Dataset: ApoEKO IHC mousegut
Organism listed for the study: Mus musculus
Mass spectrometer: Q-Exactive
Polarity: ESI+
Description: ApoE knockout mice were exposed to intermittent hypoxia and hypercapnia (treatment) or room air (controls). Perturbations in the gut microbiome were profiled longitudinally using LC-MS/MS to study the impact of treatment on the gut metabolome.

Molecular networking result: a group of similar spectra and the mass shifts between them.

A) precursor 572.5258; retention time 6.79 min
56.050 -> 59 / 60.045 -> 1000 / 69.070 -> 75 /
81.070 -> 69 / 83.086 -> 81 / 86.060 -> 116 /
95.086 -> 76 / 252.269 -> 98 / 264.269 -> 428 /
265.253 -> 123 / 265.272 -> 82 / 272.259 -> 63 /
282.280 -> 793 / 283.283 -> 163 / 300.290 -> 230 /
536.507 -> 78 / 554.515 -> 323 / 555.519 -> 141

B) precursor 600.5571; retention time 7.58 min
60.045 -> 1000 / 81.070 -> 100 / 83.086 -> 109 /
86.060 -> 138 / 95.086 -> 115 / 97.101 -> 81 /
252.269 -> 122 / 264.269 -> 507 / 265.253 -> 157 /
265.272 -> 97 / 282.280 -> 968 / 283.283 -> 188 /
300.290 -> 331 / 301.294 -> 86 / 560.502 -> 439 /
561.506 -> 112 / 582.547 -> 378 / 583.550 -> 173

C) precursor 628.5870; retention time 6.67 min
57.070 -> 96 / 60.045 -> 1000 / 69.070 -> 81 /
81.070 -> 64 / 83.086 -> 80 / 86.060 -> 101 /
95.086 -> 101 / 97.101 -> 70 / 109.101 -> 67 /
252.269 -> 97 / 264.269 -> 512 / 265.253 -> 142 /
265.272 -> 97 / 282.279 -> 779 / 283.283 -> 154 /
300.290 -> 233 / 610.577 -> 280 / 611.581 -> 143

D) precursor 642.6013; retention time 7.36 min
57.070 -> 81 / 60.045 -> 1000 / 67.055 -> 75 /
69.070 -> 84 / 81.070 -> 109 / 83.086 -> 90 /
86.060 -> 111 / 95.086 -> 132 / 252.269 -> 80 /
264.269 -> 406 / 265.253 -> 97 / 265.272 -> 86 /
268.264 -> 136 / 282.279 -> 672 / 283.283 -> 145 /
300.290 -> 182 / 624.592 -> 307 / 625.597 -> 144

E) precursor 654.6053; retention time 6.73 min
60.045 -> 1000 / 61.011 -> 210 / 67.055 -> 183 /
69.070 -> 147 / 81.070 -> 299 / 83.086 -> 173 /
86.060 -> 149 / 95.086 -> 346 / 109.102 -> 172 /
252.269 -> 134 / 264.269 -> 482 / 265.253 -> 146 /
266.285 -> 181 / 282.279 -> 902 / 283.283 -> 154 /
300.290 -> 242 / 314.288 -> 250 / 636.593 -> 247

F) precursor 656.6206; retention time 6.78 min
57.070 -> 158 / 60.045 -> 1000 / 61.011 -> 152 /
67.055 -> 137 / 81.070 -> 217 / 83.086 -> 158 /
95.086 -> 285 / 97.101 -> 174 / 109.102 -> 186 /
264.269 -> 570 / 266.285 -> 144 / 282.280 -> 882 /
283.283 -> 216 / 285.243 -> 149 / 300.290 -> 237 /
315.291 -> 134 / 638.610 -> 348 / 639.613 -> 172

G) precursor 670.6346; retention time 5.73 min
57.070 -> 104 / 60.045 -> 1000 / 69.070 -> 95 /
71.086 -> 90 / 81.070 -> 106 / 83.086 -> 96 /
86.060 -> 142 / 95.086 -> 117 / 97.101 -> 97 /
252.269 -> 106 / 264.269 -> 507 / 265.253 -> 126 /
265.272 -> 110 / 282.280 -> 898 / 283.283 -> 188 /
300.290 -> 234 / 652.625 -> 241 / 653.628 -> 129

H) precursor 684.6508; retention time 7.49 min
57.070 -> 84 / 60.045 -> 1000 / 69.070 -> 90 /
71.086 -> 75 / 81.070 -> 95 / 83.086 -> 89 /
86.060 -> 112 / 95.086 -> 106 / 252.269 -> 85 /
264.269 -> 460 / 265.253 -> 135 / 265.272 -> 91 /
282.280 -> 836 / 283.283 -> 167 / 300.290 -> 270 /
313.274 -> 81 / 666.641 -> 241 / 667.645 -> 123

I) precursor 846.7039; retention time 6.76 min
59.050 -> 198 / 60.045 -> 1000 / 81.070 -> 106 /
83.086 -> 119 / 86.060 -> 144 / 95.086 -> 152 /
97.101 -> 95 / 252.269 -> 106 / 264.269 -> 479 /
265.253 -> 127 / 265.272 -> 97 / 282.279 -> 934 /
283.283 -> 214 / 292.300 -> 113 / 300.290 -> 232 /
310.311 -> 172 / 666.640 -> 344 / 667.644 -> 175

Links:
H - G: 14.016 (+CH2)
H - A: 112.125 (+C8H16)
H - D: 42.049 (+C3H6)
I - H: 162.053 (+C6H10O5)
H - F: 28.030 (+C2H4)
G - C: 42.048 (+C3H6)
G - B: 70.078 (+C5H10)
F - E: 2.015 (+H2)

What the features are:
H: Main product ions: 666.641 C42H84NO4+, 300.290 C18H38NO2+, 282.280 C18H36NO+, 265.253 C18H33O+, 264.269 C18H34N+, 60.045 C2H6NO+. C42H86NO5+; most likely C42H85NO5 as [M+H]+. No structure assigned. Likely class: Sphingolipids. Confidence 0.99.
G: Composition C41H84NO5+; not identified further.
A: Composition C34H70NO5+; not identified further. Likely class: Sphingolipids. Confidence 1.00.
D: C39H80NO5+; most likely C39H79NO5 as [M+H]+. No structure assigned. Likely class: Sphingolipids.
I: C48H96NO10+; most likely C48H95NO10 as [M+H]+. No structure assigned.
F: Assigned ions: 638.610 C40H80NO4+, 282.280 C18H36NO+, 264.269 C18H34N+, 60.045 C2H6NO+. Composition C40H82NO5+; not identified further. Confidence 1.00.
C: Composition C38H78NO5+; not identified further. Likely class: Sphingolipids.
B: Composition C36H74NO5+; not identified further.
E: Composition C40H80NO5+; not identified further. Likely class: Sphingolipids.
